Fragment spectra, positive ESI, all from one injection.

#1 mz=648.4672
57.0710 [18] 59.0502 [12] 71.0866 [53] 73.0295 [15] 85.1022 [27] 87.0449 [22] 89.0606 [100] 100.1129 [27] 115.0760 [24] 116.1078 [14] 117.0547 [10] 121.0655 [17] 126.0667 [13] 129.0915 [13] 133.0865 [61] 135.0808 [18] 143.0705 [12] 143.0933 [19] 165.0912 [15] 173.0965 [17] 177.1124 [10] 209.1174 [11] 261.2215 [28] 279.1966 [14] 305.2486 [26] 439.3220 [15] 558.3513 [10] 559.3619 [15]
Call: The ion is C34H66NO10+. Class: Phenol ethers. Observed at 954 s.
Fragment ions: 305.2486 C20H33O2+; 279.1966 C17H27O3+; 261.2215 C18H29O+; 209.1174 C12H17O3+; 173.0965 C12H13O+; 165.0912 C10H13O2+; 135.0808 C9H11O+; 129.0915 C7H13O2+; 121.0655 C8H9O+; 117.0547 C5H9O3+; 115.0760 C6H11O2+; 87.0449 C4H7O2+; 85.1022 C6H13+; 73.0295 C3H5O2+; 71.0866 C5H11+; 59.0502 C3H7O+; 57.0710 C4H9+

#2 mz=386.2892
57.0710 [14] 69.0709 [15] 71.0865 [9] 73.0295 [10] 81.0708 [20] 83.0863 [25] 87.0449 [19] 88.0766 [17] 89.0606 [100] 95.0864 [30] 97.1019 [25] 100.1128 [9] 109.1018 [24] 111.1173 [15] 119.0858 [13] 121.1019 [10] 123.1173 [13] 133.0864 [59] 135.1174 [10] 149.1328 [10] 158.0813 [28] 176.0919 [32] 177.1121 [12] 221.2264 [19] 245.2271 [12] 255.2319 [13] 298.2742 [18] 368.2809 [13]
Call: Ion C21H40NO5+; neutral C21H39NO5, RDBE 3; structure open. Observed at 941 s.
Fragment ions: 368.2809 C21H38NO4+ (H2O lost); 298.2742 C18H36NO2+ (C3H4O3 lost); 255.2319 C16H31O2+; 245.2271 C18H29+; 221.2264 C16H29+; 176.0919 C7H14NO4+; 158.0813 C7H12NO3+; 149.1328 C11H17+; 135.1174 C10H15+; 123.1173 C9H15+; 121.1019 C9H13+; 119.0858 C9H11+; 111.1173 C8H15+; 109.1018 C8H13+; 100.1128 C6H14N+; 97.1019 C7H13+; 95.0864 C7H11+; 88.0766 C4H10NO+; 87.0449 C4H7O2+; 83.0863 C6H11+; 81.0708 C6H9+; 73.0295 C3H5O2+; 71.0865 C5H11+; 69.0709 C5H9+; 57.0710 C4H9+

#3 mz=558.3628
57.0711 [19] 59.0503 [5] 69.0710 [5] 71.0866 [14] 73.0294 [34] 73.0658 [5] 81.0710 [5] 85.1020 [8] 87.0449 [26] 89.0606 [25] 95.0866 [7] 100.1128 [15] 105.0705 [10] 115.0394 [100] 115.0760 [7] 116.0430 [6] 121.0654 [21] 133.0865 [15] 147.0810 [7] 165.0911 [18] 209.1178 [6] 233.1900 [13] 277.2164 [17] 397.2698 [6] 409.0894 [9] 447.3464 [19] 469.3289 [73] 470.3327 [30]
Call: The ion is C29H52NO9+. Observed at 947 s.
Fragment ions: 277.2164 C18H29O2+; 233.1900 C16H25O+; 209.1178 C12H17O3+; 165.0911 C10H13O2+; 147.0810 C10H11O+; 133.0865 C6H13O3+; 121.0654 C8H9O+; 115.0760 C6H11O2+; 115.0394 C5H7O3+; 105.0705 C8H9+; 95.0866 C7H11+; 89.0606 C4H9O2+; 87.0449 C4H7O2+; 85.1020 C6H13+; 81.0710 C6H9+; 73.0658 C4H9O+; 73.0294 C3H5O2+; 71.0866 C5H11+; 69.0710 C5H9+; 59.0503 C3H7O+; 57.0711 C4H9+

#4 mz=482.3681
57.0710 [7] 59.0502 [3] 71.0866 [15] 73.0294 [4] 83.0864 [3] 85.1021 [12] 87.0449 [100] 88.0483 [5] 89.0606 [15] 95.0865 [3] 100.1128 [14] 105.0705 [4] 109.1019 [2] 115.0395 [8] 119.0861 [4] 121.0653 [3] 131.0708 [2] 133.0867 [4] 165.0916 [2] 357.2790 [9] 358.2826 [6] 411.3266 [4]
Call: C24H52NO8+; most likely C24H48O8 as [M+NH4]+. No structure assigned. Observed at 955 s.
Candidates for C24H48O8 [M+NH4]+, with the chance of each: 0.29 CCCCCCCCCCOCCOCCOCCOCCOCCOCCOC(C)=O; 0.71 not listed
Fragment ions: 133.0867 C6H13O3+; 115.0395 C5H7O3+; 105.0705 C8H9+; 89.0606 C4H9O2+; 87.0449 C4H7O2+; 85.1021 C6H13+; 71.0866 C5H11+; 57.0710 C4H9+

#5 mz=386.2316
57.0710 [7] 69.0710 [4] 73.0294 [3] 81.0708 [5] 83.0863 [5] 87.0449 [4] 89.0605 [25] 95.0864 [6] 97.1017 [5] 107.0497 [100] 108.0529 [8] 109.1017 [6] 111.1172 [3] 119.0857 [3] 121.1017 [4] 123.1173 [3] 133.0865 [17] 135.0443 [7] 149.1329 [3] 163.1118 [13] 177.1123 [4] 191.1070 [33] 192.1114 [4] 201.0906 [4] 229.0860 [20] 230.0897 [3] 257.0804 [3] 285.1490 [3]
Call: C23H32NO4+; most likely C23H28O4 as [M+NH4]+. No structure assigned. Class: Benzene and substituted derivatives. Observed at 946 s.
Candidates for C23H28O4 [M+NH4]+, with the chance of each: 0.10 CC(C)(C)c1cc(C=O)cc(Cc2cc(C=O)cc(C(C)(C)C)c2O)c1O; 0.05 CC(C)(C)c1cc(Cc2cc(C=O)c(O)c(C(C)(C)C)c2)cc(C=O)c1O; 0.85 not listed
Fragment ions: 229.0860 C14H13O3+; 191.1070 C12H15O2+; 163.1118 C11H15O+; 135.0443 C8H7O2+; 109.1017 C8H13+; 107.0497 C7H7O+; 97.1017 C7H13+; 95.0864 C7H11+; 87.0449 C4H7O2+; 83.0863 C6H11+; 81.0708 C6H9+; 57.0710 C4H9+

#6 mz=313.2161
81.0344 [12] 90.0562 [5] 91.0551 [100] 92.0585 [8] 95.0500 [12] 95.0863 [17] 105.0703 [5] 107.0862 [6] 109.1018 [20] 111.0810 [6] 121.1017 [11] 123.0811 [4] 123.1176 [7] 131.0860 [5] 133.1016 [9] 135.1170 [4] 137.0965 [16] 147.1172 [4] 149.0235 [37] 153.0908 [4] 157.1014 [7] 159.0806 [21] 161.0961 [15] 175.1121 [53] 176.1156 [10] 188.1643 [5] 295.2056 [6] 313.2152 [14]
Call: The ion is C21H29O2+. Observed at 954 s.
Fragment ions: 313.2152 C21H29O2+ precursor; 295.2056 C21H27O+ (H2O lost); 175.1121 C12H15O+; 161.0961 C11H13O+; 159.0806 C11H11O+; 157.1014 C12H13+; 153.0908 C9H13O2+; 147.1172 C11H15+; 137.0965 C9H13O+; 135.1170 C10H15+; 133.1016 C10H13+; 131.0860 C10H11+; 123.1176 C9H15+; 123.0811 C8H11O+; 121.1017 C9H13+; 111.0810 C7H11O+; 109.1018 C8H13+; 107.0862 C8H11+; 105.0703 C8H9+; 95.0863 C7H11+; 95.0500 C6H7O+; 91.0551 C7H7+; 81.0344 C5H5O+

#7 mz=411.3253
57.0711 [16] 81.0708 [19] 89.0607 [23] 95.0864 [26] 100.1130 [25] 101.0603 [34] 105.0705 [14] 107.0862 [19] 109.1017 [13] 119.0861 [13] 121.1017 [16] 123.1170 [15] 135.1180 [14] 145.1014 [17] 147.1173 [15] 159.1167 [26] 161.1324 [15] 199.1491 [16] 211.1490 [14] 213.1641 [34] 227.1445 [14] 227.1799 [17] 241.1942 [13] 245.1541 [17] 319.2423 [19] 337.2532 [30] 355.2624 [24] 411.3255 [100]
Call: The ion is C28H43O2+. Another ion of the same compound would help confirm this. Observed at 943 s.
Fragment ions: 411.3255 C28H43O2+ precursor; 337.2532 C24H33O+ (C4H10O lost); 245.1541 C16H21O2+; 227.1799 C17H23+; 227.1445 C16H19O+; 213.1641 C16H21+; 211.1490 C16H19+; 199.1491 C15H19+; 161.1324 C12H17+; 159.1167 C12H15+; 147.1173 C11H15+; 145.1014 C11H13+; 135.1180 C10H15+; 123.1170 C9H15+; 121.1017 C9H13+; 119.0861 C9H11+; 109.1017 C8H13+; 107.0862 C8H11+; 105.0705 C8H9+; 101.0603 C5H9O2+; 95.0864 C7H11+; 81.0708 C6H9+

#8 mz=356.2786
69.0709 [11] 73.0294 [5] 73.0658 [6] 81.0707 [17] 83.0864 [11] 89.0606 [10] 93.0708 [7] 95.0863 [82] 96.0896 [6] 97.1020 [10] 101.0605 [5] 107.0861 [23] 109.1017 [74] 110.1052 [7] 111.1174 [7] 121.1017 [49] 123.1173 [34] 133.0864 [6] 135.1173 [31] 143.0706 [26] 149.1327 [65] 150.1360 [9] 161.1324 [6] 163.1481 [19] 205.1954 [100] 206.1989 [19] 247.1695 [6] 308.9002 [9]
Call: C20H38NO4+; most likely C20H34O4 as [M+NH4]+. No structure assigned. Class: Prenol lipids. Observed at 934 s.
Fragment ions: 205.1954 C15H25+; 163.1481 C12H19+; 161.1324 C12H17+; 149.1327 C11H17+; 135.1173 C10H15+; 123.1173 C9H15+; 121.1017 C9H13+; 111.1174 C8H15+; 109.1017 C8H13+; 107.0861 C8H11+; 101.0605 C5H9O2+; 97.1020 C7H13+; 95.0863 C7H11+; 93.0708 C7H9+; 83.0864 C6H11+; 81.0707 C6H9+; 73.0658 C4H9O+; 73.0294 C3H5O2+; 69.0709 C5H9+

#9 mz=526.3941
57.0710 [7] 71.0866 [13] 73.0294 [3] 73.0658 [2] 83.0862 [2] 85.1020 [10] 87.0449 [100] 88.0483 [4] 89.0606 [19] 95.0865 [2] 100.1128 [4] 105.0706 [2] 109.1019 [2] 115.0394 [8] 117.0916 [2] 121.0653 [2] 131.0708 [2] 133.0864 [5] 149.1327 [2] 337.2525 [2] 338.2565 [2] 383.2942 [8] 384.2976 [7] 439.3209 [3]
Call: C26H56NO9+; most likely C26H52O9 as [M+NH4]+. No structure assigned. Observed at 947 s.
Candidates for C26H52O9 [M+NH4]+, with the chance of each: 0.50 CCCCCCCCCCOCCOCCOCCOCCOCCOCCOCCOC(C)=O; 0.50 not listed
Fragment ions: 133.0864 C6H13O3+; 115.0394 C5H7O3+; 89.0606 C4H9O2+; 87.0449 C4H7O2+; 85.1020 C6H13+; 71.0866 C5H11+; 57.0710 C4H9+

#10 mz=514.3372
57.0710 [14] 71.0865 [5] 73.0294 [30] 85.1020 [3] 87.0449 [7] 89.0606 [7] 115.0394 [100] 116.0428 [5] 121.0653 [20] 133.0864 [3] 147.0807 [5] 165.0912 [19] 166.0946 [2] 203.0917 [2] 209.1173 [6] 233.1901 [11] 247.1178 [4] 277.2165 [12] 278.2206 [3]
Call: C27H48NO8+; most likely C27H44O8 as [M+NH4]+. No structure assigned. Observed at 949 s.
Fragment ions: 277.2165 C18H29O2+; 247.1178 C11H19O6+; 233.1901 C16H25O+; 209.1173 C12H17O3+; 165.0912 C10H13O2+; 147.0807 C10H11O+; 121.0653 C8H9O+; 115.0394 C5H7O3+; 87.0449 C4H7O2+; 73.0294 C3H5O2+; 71.0865 C5H11+; 57.0710 C4H9+

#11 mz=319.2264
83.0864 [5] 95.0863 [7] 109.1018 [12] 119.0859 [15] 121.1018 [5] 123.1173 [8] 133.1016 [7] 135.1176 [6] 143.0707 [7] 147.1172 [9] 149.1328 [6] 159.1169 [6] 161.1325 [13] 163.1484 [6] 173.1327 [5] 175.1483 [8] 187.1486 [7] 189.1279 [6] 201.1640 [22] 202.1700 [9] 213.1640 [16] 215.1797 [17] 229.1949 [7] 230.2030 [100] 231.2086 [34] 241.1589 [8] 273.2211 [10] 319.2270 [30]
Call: The ion is C20H31O3+. Observed at 944 s.
Fragment ions: 319.2270 C20H31O3+ precursor; 273.2211 C19H29O+ (CH2O2 lost); 241.1589 C17H21O+ (C3H10O2 lost); 230.2030 C17H26+•; 229.1949 C17H25+ (C3H6O3 lost); 215.1797 C16H23+; 213.1640 C16H21+; 201.1640 C15H21+; 189.1279 C13H17O+; 187.1486 C14H19+; 175.1483 C13H19+; 173.1327 C13H17+; 163.1484 C12H19+; 161.1325 C12H17+; 159.1169 C12H15+; 149.1328 C11H17+; 147.1172 C11H15+; 135.1176 C10H15+; 133.1016 C10H13+; 123.1173 C9H15+; 121.1018 C9H13+; 119.0859 C9H11+; 109.1018 C8H13+; 95.0863 C7H11+; 83.0864 C6H11+

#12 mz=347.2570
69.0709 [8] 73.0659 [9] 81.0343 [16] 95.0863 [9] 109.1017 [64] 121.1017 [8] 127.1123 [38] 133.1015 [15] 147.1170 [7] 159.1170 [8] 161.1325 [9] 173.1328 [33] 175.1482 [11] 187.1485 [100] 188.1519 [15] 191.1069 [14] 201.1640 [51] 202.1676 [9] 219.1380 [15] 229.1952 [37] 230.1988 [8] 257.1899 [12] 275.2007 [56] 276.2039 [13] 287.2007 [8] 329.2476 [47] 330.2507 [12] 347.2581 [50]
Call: The ion is C22H35O3+. Observed at 939 s.
Fragment ions: 347.2581 C22H35O3+ precursor; 329.2476 C22H33O2+ (H2O lost); 287.2007 C19H27O2+ (C3H8O lost); 275.2007 C18H27O2+ (C4H8O lost); 257.1899 C18H25O+ (C4H10O2 lost); 229.1952 C17H25+; 219.1380 C14H19O2+; 201.1640 C15H21+; 191.1069 C12H15O2+; 187.1485 C14H19+; 175.1482 C13H19+; 173.1328 C13H17+; 161.1325 C12H17+; 159.1170 C12H15+; 147.1170 C11H15+; 133.1015 C10H13+; 127.1123 C8H15O+; 121.1017 C9H13+; 109.1017 C8H13+; 95.0863 C7H11+; 81.0343 C5H5O+; 73.0659 C4H9O+; 69.0709 C5H9+

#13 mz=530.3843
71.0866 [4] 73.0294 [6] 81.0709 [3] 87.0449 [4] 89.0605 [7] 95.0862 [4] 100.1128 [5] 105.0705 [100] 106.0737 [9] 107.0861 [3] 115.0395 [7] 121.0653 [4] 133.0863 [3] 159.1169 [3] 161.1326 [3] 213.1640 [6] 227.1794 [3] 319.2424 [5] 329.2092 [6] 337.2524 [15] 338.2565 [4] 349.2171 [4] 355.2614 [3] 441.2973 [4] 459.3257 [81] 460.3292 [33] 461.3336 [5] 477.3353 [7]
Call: C32H52NO5+; most likely C32H48O5 as [M+NH4]+. No structure assigned. Class: Steroids and steroid derivatives. Observed at 940 s.
Candidates for C32H48O5 [M+NH4]+, with the chance of each: 0.17 Cc1ccc(COC(=O)CCC(C)C2CCC3C4C(O)CC5CC(O)CCC5(C)C4CC(O)C23C)cc1; 0.09 CC(CCC(=O)OCCc1ccccc1)C1CCC2C3C(O)CC4CC(O)CCC4(C)C3CC(O)C12C (in silico); 0.74 not listed
Fragment ions: 459.3257 C32H43O2+ (H9NO3 lost); 337.2524 C24H33O+; 213.1640 C16H21+; 115.0395 C5H7O3+; 105.0705 C8H9+; 95.0862 C7H11+; 73.0294 C3H5O2+

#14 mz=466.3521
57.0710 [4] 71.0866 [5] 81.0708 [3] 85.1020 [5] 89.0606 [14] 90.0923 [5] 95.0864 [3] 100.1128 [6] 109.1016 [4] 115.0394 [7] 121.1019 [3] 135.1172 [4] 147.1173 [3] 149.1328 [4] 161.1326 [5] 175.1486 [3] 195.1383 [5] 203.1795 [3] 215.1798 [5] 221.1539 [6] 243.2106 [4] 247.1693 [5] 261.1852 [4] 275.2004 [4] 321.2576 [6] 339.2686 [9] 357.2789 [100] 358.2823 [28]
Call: C27H48NO5+; most likely C27H44O5 as [M+NH4]+. No structure assigned. Class: Steroids and steroid derivatives. Observed at 949 s.
Fragment ions: 357.2789 C24H37O2+; 339.2686 C24H35O+; 321.2576 C24H33+; 275.2004 C18H27O2+; 247.1693 C16H23O2+; 221.1539 C14H21O2+; 215.1798 C16H23+; 195.1383 C12H19O2+; 161.1326 C12H17+; 149.1328 C11H17+; 135.1172 C10H15+; 115.0394 C5H7O3+; 109.1016 C8H13+; 85.1020 C6H13+; 71.0866 C5H11+; 57.0710 C4H9+

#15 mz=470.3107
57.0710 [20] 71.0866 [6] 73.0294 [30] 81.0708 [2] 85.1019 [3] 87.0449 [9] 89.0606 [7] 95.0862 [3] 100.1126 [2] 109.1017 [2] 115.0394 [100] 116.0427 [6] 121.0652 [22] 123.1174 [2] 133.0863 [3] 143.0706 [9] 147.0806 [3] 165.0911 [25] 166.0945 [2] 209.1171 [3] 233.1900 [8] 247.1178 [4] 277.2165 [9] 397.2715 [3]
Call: C25H44NO7+; most likely C25H40O7 as [M+NH4]+. No structure assigned. Class: Benzene and substituted derivatives. Observed at 952 s.
Fragment ions: 277.2165 C18H29O2+; 247.1178 C11H19O6+; 233.1900 C16H25O+; 165.0911 C10H13O2+; 121.0652 C8H9O+; 115.0394 C5H7O3+; 87.0449 C4H7O2+; 73.0294 C3H5O2+; 71.0866 C5H11+; 57.0710 C4H9+

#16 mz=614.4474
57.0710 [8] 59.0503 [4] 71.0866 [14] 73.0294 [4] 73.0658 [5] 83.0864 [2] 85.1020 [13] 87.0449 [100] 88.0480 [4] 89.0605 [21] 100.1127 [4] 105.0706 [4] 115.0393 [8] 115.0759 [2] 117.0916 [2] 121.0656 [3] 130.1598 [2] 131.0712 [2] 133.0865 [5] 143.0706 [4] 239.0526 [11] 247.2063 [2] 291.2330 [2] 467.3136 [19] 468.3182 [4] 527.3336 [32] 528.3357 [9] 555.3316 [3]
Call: C30H64NO11+; most likely C30H60O11 as [M+NH4]+. No structure assigned. Observed at 931 s.
Candidates for C30H60O11 [M+NH4]+, with the chance of each: 0.52 CCCCCCCCCCOCCOCCOCCOCCOCCOCCOCCOCCOCCOC(C)=O; 0.04 CCCCCCCCCCOCCOCCOCCOCCOCCOCCOCCOCCOCCC(=O)OC; 0.44 not listed
Fragment ions: 133.0865 C6H13O3+; 115.0393 C5H7O3+; 89.0605 C4H9O2+; 87.0449 C4H7O2+; 85.1020 C6H13+; 73.0658 C4H9O+; 71.0866 C5H11+; 59.0503 C3H7O+; 57.0710 C4H9+

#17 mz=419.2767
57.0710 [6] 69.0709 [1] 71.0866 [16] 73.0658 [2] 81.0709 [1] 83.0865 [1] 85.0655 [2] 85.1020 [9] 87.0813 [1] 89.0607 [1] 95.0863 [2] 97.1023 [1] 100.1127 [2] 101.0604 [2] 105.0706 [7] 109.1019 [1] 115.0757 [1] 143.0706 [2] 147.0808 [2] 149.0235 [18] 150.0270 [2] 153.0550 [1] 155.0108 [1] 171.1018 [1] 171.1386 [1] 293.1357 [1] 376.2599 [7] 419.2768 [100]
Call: C23H40NaO5+; most likely C23H40O5 as [M+Na]+. No structure assigned. Another ion of the same compound would help confirm this. Observed at 932 s.
Fragment ions: 419.2768 C23H40NaO5+ precursor; 293.1357 C14H22NaO5+; 171.1386 C10H19O2+; 171.1018 C9H15O3+; 153.0550 C8H9O3+; 149.0235 C8H5O3+; 147.0808 C10H11O+; 115.0757 C6H11O2+; 109.1019 C8H13+; 105.0706 C8H9+; 101.0604 C5H9O2+; 97.1023 C7H13+; 95.0863 C7H11+; 87.0813 C5H11O+; 85.1020 C6H13+; 85.0655 C5H9O+; 83.0865 C6H11+; 81.0709 C6H9+; 73.0658 C4H9O+; 71.0866 C5H11+; 69.0709 C5H9+; 57.0710 C4H9+

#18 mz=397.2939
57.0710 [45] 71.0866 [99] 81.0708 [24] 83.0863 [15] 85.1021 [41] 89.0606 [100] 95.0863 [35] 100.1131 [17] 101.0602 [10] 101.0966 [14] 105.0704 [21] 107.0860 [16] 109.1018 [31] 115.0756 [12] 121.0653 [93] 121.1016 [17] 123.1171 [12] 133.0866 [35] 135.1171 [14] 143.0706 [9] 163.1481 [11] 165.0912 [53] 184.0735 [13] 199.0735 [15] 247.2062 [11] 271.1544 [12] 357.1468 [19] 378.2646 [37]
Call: C23H41O5+; most likely C23H40O5 as [M+H]+. No structure assigned. Observed at 942 s.
Candidates for C23H40O5 [M+H]+, with the chance of each: 0.47 nonoxynol 4, CCCCCCCCCc1ccc(OCCOCCOCCOCCO)cc1; 0.05 CCCCCCC(C)(C)c1ccc(OCCOCCOCCOCCO)cc1; 0.48 not listed
Fragment ions: 271.1544 C14H23O5+; 247.2062 C17H27O+; 184.0735 C9H12O4+•; 165.0912 C10H13O2+; 163.1481 C12H19+; 135.1171 C10H15+; 123.1171 C9H15+; 121.1016 C9H13+; 121.0653 C8H9O+; 115.0756 C6H11O2+; 109.1018 C8H13+; 107.0860 C8H11+; 105.0704 C8H9+; 101.0966 C6H13O+; 101.0602 C5H9O2+; 95.0863 C7H11+; 85.1021 C6H13+; 83.0863 C6H11+; 81.0708 C6H9+; 71.0866 C5H11+; 57.0710 C4H9+

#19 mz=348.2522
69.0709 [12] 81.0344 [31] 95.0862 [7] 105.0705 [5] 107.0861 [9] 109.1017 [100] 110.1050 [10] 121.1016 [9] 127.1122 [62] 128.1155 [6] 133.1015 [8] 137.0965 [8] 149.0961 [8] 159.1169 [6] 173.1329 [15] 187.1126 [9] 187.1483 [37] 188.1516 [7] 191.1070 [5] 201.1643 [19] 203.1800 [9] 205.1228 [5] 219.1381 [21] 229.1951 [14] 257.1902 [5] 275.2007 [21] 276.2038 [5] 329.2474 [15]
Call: C21H34NO3+; most likely C21H30O3 as [M+NH4]+. No structure assigned. Observed at 937 s.
Fragment ions: 275.2007 C18H27O2+ (C3H7NO lost); 257.1902 C18H25O+ (C3H9NO2 lost); 229.1951 C17H25+; 219.1381 C14H19O2+; 205.1228 C13H17O2+; 203.1800 C15H23+; 201.1643 C15H21+; 191.1070 C12H15O2+; 187.1483 C14H19+; 187.1126 C13H15O+; 173.1329 C13H17+; 159.1169 C12H15+; 149.0961 C10H13O+; 137.0965 C9H13O+; 133.1015 C10H13+; 127.1122 C8H15O+; 121.1016 C9H13+; 109.1017 C8H13+; 107.0861 C8H11+; 105.0705 C8H9+; 95.0862 C7H11+; 81.0344 C5H5O+; 69.0709 C5H9+

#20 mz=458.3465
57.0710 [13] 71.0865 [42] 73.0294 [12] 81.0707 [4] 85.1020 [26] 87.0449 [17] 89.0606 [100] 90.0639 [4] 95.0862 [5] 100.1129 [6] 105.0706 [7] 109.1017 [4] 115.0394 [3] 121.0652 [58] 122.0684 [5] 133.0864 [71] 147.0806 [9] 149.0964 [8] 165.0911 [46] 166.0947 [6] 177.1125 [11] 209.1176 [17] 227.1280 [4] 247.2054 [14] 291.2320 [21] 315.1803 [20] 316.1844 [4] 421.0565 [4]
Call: The ion is C25H48NO6+. Class: Benzene and substituted derivatives. Observed at 946 s.
Fragment ions: 315.1803 C16H27O6+; 247.2054 C17H27O+; 209.1176 C12H17O3+; 165.0911 C10H13O2+; 149.0964 C10H13O+; 147.0806 C10H11O+; 121.0652 C8H9O+; 109.1017 C8H13+; 105.0706 C8H9+; 95.0862 C7H11+; 87.0449 C4H7O2+; 85.1020 C6H13+; 81.0707 C6H9+; 73.0294 C3H5O2+; 71.0865 C5H11+; 57.0710 C4H9+

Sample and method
Sample origin: Fusarium fujikuroi
Mass spectrometer: Q Exactive
Sample metadata: material: culture extract; medium: high-nitrogen ICI medium (60 mM NH4NO3); treatment: conditioned medium of R. solanacearum GMI1000 (ralsolamycin producer)
Dataset: Fusarium
Tags: Co-Culture 10% ICI 100% ICI
MassIVE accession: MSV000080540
